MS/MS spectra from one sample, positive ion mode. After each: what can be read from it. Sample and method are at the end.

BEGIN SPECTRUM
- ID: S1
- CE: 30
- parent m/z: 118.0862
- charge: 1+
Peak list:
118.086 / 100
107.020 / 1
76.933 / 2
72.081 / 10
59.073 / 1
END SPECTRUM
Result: Ion formula C5H12NO2+; adduct and structure open. Class: Carboxylic acids and derivatives. (p = 1.00). Retention 0.1 min.
Peaks: m/z 118.086 C5H12NO2+ (precursor); m/z 72.081 C4H10N+ (CH2O2 lost)

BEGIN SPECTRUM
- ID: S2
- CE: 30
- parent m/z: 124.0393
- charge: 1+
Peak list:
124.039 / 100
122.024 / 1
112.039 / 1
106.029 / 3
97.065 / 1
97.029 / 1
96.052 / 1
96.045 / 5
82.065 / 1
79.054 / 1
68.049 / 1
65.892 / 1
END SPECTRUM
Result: Ion C6H6NO2+, likely [M+H]+ of C6H5NO2; structure open. (p = 0.95). Retention 0.2 min.
Peaks: m/z 124.039 C6H6NO2+ (precursor); m/z 106.029 C6H4NO+ (H2O lost); m/z 97.029 C5H5O2+ (HCN lost); m/z 96.045 C5H6NO+ (CO lost); m/z 68.049 C4H6N+ (C2O2 lost)
Ranked candidates for C6H5NO2 [M+H]+: Picolinic acid, O=C(O)c1ccccn1, p=0.48; not listed, p=0.52

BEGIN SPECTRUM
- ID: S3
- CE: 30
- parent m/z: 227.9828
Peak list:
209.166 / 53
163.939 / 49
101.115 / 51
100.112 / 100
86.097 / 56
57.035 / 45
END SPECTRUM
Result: Not annotated. Retention 0.2 min.

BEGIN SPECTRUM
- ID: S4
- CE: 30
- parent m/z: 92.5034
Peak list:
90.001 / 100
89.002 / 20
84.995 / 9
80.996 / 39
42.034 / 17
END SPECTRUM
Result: No annotation. Retention 0.3 min.

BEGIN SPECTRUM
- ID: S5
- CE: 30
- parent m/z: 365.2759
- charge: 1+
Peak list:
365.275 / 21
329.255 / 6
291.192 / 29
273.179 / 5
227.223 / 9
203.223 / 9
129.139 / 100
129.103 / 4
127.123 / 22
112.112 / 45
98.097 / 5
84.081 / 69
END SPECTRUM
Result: Ion C16H37N4O5+, likely [M+H]+ of C16H36N4O5; structure open. Class: Organooxygen compounds. (p = 0.99). Retention 0.5 min.
Peaks: m/z 365.275 C16H37N4O5+ (precursor); m/z 329.255 C16H33N4O3+ (2 H2O lost); m/z 291.192 C13H27N2O5+ (C3H10N2 lost); m/z 227.223 C12H27N4+; m/z 203.223 C10H27N4+; m/z 129.139 C7H17N2+; m/z 129.103 C6H13N2O+; m/z 127.123 C7H15N2+; m/z 112.112 C7H14N+; m/z 98.097 C6H12N+; m/z 84.081 C5H10N+

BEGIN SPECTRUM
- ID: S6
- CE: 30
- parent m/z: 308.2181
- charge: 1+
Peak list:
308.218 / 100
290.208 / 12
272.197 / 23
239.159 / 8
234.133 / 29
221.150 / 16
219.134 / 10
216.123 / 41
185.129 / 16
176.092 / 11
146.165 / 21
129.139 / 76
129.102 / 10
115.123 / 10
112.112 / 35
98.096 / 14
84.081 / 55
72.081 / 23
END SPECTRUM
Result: Ion C13H30N3O5+, likely [M+H]+ of C13H29N3O5; structure open. Class: Organooxygen compounds. (p = 0.94). Retention 0.5 min.
Peaks: m/z 308.218 C13H30N3O5+ (precursor); m/z 290.208 C13H28N3O4+ (H2O lost); m/z 272.197 C13H26N3O3+ (2 H2O lost); m/z 239.159 C9H23N2O5+ (C4H7N lost); m/z 234.133 C10H20NO5+ (C3H10N2 lost); m/z 221.150 C9H21N2O4+ (C4H9NO lost); m/z 219.134 C9H19N2O4+ (C4H11NO lost); m/z 216.123 C10H18NO4+ (C3H12N2O lost); m/z 176.092 C7H14NO4+; m/z 146.165 C7H20N3+; m/z 129.139 C7H17N2+; m/z 129.102 C6H13N2O+; m/z 115.123 C6H15N2+; m/z 112.112 C7H14N+; m/z 98.096 C6H12N+; m/z 84.081 C5H10N+; m/z 72.081 C4H10N+

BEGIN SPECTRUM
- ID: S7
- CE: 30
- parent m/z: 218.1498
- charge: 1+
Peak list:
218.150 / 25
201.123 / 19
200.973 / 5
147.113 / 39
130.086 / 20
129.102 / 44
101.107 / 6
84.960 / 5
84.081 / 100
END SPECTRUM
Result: Ion formula C9H20N3O3+; adduct and structure open. Class: Carboxylic acids and derivatives. (p = 1.00). Retention 0.5 min.
Peaks: m/z 218.150 C9H20N3O3+ (precursor); m/z 201.123 C9H17N2O3+ (NH3 lost); m/z 147.113 C6H15N2O2+ (C3H5NO lost); m/z 130.086 C6H12NO2+ (C3H8N2O lost); m/z 129.102 C6H13N2O+ (C3H7NO2 lost); m/z 101.107 C5H13N2+; m/z 84.081 C5H10N+

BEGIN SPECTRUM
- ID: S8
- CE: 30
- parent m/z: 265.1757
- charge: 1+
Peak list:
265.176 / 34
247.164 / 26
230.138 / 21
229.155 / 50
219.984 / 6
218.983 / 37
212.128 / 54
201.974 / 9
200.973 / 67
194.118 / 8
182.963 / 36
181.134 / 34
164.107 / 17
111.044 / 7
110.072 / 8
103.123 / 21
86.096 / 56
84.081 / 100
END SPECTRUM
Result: Ion C11H25N2O5+, likely [M+H]+ of C11H24N2O5; structure open. Class: Organooxygen compounds. (p = 0.90). Retention 0.5 min.
Peaks: m/z 265.176 C11H25N2O5+ (precursor); m/z 247.164 C11H23N2O4+ (H2O lost); m/z 230.138 C11H20NO4+ (H2O + NH3 lost); m/z 229.155 C11H21N2O3+ (2 H2O lost); m/z 212.128 C11H18NO3+ (2 H2O + NH3 lost); m/z 194.118 C11H16NO2+ (H9NO3 lost); m/z 181.134 C10H17N2O+ (CH8O4 lost); m/z 164.107 C10H14NO+; m/z 111.044 C6H7O2+; m/z 103.123 C5H15N2+; m/z 86.096 C5H12N+; m/z 84.081 C5H10N+
Ranked candidates for C11H24N2O5 [M+H]+: NCCCCCNCC(=O)C(O)C(O)C(O)CO (in silico), p=0.12; not listed, p=0.88

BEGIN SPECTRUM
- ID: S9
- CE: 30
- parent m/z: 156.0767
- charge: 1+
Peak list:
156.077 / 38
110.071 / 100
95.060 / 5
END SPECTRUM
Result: Ion formula C6H10N3O2+; adduct and structure open. Class: Carboxylic acids and derivatives. May be an in-source fragment. (p = 1.00). Retention 0.5 min.
Peaks: m/z 156.077 C6H10N3O2+ (precursor); m/z 110.071 C5H8N3+ (CH2O2 lost); m/z 95.060 C5H7N2+ (CH3NO2 lost)

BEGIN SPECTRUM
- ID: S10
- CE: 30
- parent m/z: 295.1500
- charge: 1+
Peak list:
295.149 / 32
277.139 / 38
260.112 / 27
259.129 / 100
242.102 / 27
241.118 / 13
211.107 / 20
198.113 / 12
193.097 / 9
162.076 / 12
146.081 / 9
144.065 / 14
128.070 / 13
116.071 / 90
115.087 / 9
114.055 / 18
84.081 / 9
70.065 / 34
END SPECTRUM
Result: Ion C11H23N2O7+, likely [M+H]+ of C11H22N2O7; structure open. Class: Carboxylic acids and derivatives. (p = 1.00). Retention 0.5 min.
Peaks: m/z 295.149 C11H23N2O7+ (precursor); m/z 277.139 C11H21N2O6+ (H2O lost); m/z 260.112 C11H18NO6+ (H2O + NH3 lost); m/z 259.129 C11H19N2O5+ (2 H2O lost); m/z 242.102 C11H16NO5+ (2 H2O + NH3 lost); m/z 241.118 C11H17N2O4+ (3 H2O lost); m/z 211.107 C10H15N2O3+ (CH8O4 lost); m/z 198.113 C10H16NO3+ (CH7NO4 lost); m/z 193.097 C10H13N2O2+; m/z 162.076 C6H12NO4+; m/z 146.081 C6H12NO3+; m/z 144.065 C6H10NO3+; m/z 128.070 C6H10NO2+; m/z 116.071 C5H10NO2+; m/z 115.087 C5H11N2O+; m/z 114.055 C5H8NO2+; m/z 84.081 C5H10N+; m/z 70.065 C4H8N+
Ranked candidates for C11H22N2O7 [M+H]+: NCCCC(NCC(=O)C(O)C(O)C(O)CO)C(=O)O, p=0.15; NC(CCCNCC(=O)C(O)C(O)C(O)CO)C(=O)O (in silico), p=0.12; NC(CCCNCC1(O)OCC(O)C(O)C1O)C(=O)O, p=0.04; not listed, p=0.69

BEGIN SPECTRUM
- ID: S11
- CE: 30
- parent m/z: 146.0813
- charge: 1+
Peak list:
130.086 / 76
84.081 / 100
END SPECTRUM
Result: Ion formula C6H12NO3+; adduct and structure open. (p = 0.97). Retention 0.6 min.
Peaks: m/z 84.081 C5H10N+ (CH2O3 lost)

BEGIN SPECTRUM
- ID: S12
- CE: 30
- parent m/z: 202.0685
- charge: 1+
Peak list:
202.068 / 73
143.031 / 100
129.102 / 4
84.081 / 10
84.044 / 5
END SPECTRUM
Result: Ion C6H13NNaO5+, likely [M+Na]+ of C6H13NO5; structure open. Class: Organooxygen compounds. (p = 0.95). Retention 0.6 min.
Peaks: m/z 202.068 C6H13NNaO5+ (precursor); m/z 143.031 C4H8NaO4+ (C2H5NO lost); m/z 84.081 C5H10N+; m/z 84.044 C4H6NO+
Ranked candidates for C6H13NO5 [M+Na]+: Glucosamine, NC1C(O)OC(CO)C(O)C1O, p=0.30; 2-amino-3,4,5,6-tetrahydroxyhexanal, NC(C=O)C(O)C(O)C(O)CO, p=0.10; 6-iminohexane-1,2,3,4,5-pentol, N=CC(O)C(O)C(O)C(O)CO, p=0.03; not listed, p=0.57

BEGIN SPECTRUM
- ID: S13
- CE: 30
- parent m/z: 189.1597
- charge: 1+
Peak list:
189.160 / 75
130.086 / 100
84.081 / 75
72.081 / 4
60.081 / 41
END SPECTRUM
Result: Ion formula C9H21N2O2+; adduct and structure open. Class: Carboxylic acids and derivatives. (p = 1.00). Retention 0.6 min.
Peaks: m/z 189.160 C9H21N2O2+ (precursor); m/z 130.086 C6H12NO2+ (C3H9N lost); m/z 84.081 C5H10N+; m/z 72.081 C4H10N+; m/z 60.081 C3H10N+

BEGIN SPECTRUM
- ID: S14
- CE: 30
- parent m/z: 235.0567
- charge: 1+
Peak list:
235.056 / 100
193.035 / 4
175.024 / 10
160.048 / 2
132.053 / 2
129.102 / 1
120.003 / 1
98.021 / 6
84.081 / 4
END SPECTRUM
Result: Ion formula C6H13KN4NaO2+; adduct and structure open. This ion alone may not settle the call. (p = 0.98). Retention 0.6 min.
Peaks: m/z 235.056 C6H13KN4NaO2+ (precursor); m/z 193.035 C5H11KN2NaO2+ (CH2N2 lost); m/z 175.024 C5H9KN2NaO+ (CH4N2O lost); m/z 129.102 C6H13N2O+; m/z 98.021 C2H5NNaO2+; m/z 84.081 C5H10N+

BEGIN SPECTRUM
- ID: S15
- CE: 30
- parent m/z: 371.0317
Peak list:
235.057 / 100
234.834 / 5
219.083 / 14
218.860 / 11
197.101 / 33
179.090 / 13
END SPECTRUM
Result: Unassigned. Retention 0.6 min.

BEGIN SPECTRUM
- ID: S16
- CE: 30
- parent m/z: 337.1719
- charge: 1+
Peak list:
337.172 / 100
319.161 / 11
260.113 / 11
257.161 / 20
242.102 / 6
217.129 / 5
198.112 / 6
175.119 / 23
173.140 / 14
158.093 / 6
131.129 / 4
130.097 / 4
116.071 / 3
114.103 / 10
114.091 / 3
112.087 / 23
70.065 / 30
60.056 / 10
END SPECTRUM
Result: Ion C12H25N4O7+, likely [M+H]+ of C12H24N4O7; structure open. (p = 0.99). Retention 0.6 min.
Peaks: m/z 337.172 C12H25N4O7+ (precursor); m/z 319.161 C12H23N4O6+ (H2O lost); m/z 260.113 C11H18NO6+ (CH7N3O lost); m/z 257.161 C11H21N4O3+ (CH4O4 lost); m/z 242.102 C11H16NO5+ (CH9N3O2 lost); m/z 217.129 C8H17N4O3+; m/z 198.112 C10H16NO3+; m/z 175.119 C6H15N4O2+; m/z 173.140 C7H17N4O+; m/z 158.093 C6H12N3O2+; m/z 131.129 C5H15N4+; m/z 130.097 C5H12N3O+; m/z 116.071 C5H10NO2+; m/z 114.103 C5H12N3+; m/z 112.087 C5H10N3+; m/z 70.065 C4H8N+
Ranked candidates for C12H24N4O7 [M+H]+: N2-Fructopyranosylarginine, N=C(N)NCCCC(NCC1(O)OCC(O)C(O)C1O)C(=O)O, p=0.22; NC(N)=NCCCC(NCC(=O)C(O)C(O)C(O)CO)C(=O)O, p=0.09; NC(N)=NCCCC(NC1C(O)OC(CO)C(O)C1O)C(=O)O, p=0.05; not listed, p=0.64

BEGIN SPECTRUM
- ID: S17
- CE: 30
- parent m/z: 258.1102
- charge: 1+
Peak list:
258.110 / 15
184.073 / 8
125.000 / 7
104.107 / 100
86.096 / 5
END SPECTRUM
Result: Neutral formula C8H20NO6P ([M+H]+); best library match Glycero-3-phosphocholine, SMILES C[N+](C)(C)CCOP(=O)([O-])OCC(O)CO. (Glycerophospholipids). Retention 0.6 min.
Peaks: m/z 258.110 C8H21NO6P+ (precursor); m/z 184.073 C5H15NO4P+ (C3H6O2 lost); m/z 125.000 C2H6O4P+; m/z 104.107 C5H14NO+; m/z 86.096 C5H12N+

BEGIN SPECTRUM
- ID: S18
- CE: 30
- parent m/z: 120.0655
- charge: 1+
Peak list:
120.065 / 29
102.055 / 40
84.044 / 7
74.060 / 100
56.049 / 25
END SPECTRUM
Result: Ion formula C4H10NO3+; adduct and structure open. Class: Carboxylic acids and derivatives. (p = 1.00). Retention 0.6 min.
Peaks: m/z 120.065 C4H10NO3+ (precursor); m/z 102.055 C4H8NO2+ (H2O lost); m/z 84.044 C4H6NO+ (2 H2O lost); m/z 74.060 C3H8NO+ (CH2O2 lost); m/z 56.049 C3H6N+ (CH2O2 + H2O lost)

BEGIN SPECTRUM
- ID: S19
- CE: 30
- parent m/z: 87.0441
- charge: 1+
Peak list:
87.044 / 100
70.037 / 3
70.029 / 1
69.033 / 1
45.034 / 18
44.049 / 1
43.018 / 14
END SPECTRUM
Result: Ion formula C4H7O2+; adduct and structure open. (p = 0.98). Retention 0.6 min.
Peaks: m/z 87.044 C4H7O2+ (precursor); m/z 69.033 C4H5O+ (H2O lost); m/z 45.034 C2H5O+ (C2H2O lost); m/z 43.018 C2H3O+ (C2H4O lost)

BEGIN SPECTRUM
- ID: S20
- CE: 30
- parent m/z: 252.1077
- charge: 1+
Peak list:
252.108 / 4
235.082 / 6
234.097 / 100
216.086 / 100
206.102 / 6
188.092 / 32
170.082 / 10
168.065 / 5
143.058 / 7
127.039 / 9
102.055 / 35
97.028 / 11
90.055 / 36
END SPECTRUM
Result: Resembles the [M+H]+ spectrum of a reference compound (CC(C)CC(NC(C=O)C(O)C(O)C(O)CO)C(=O)O, m/z 294.1547); the precursor differs by -C3H6. So [M+H]+ of C9H17NO7. Treat the relationship as a lead only. Retention 0.6 min.
Peaks: m/z 252.108 C9H18NO7+ (precursor); m/z 234.097 C9H16NO6+ (H2O lost); m/z 216.086 C9H14NO5+ (2 H2O lost); m/z 206.102 C8H16NO5+ (CH2O2 lost); m/z 188.092 C8H14NO4+ (CH2O2 + H2O lost); m/z 170.082 C8H12NO3+ (CH6O4 lost); m/z 168.065 C8H10NO3+ (CH8O4 lost); m/z 127.039 C6H7O3+; m/z 97.028 C5H5O2+; m/z 90.055 C3H8NO2+

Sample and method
Species: Lacticaseibacillus casei
Mass spectrometer: Thermo Orbitrap Exploris 120
Sample metadata: dose: 1.5 mM; method: positive ion mode, reversed phase; material: bacterial cells; treatment: hydrogen peroxide oxidative stress; time: 2 hours; genotype: wild type; medium: MRS
Study: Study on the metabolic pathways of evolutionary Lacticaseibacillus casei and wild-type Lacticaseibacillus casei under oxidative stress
